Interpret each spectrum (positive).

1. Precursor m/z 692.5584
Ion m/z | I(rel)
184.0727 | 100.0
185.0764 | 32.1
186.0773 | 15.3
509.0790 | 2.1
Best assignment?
ether phosphatidylcholine; PC O-30:0; C38H78NO7P; [M+H]+.

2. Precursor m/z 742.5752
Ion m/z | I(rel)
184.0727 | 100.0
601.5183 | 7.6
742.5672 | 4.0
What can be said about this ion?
ether phosphatidylcholine; PC O-34:3; C42H80NO7P; [M+H]+.

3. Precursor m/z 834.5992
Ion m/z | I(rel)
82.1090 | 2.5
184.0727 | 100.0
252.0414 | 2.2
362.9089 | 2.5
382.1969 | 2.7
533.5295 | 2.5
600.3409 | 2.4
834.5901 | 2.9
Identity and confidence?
[M+H]+ of PC 40:6, C48H84NO8P (rule-based lipid annotation).

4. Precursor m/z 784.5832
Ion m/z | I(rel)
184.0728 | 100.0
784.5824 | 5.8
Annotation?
Likely formula C44H82NO8P ([M+H]+, ion C44H83NO8P+). Class: Glycerophospholipids. Confidence 0.94.

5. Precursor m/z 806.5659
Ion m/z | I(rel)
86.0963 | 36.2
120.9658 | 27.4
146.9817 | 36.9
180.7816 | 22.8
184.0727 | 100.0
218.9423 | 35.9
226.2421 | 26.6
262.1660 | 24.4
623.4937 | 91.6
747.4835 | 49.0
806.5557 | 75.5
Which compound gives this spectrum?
Ion formula C44H82NNaO8P+; adduct and structure open. Class: Glycerophospholipids. Another ion of the same compound would help confirm this. Confidence 0.95.

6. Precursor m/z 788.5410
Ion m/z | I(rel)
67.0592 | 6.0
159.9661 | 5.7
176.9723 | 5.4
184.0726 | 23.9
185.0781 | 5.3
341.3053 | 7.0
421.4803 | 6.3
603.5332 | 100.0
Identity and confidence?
Fragments are those of a phosphatidylserine. Mass fits PS 36:2, C42H78NO10P, as [M+H]+.

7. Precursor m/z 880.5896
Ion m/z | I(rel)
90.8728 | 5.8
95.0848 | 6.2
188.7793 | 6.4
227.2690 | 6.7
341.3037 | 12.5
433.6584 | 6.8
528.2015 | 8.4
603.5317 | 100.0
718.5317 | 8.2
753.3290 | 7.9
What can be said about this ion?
phosphatidylinositol; PI 36:2; C45H83O13P; [M+NH4]+.

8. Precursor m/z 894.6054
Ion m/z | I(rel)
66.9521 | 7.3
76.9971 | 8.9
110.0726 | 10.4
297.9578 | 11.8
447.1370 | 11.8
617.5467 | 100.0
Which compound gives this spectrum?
PI 37:2, C46H85O13P, [M+NH4]+; phosphatidylinositol by its class-specific fragments.

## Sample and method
Sample origin: Homo sapiens
MS platform: Thermo Q Exactive Orbitrap
Extract: butanol-methanol 1:1
Genotype: empty vector control
Strain: CWR22res
Material: prostate cancer cells
Run details: chromatography: Reversed phase; Acquity CSH C18 (100 x 2.1mm, 1.7um); condition: CWR22res_EV
Study: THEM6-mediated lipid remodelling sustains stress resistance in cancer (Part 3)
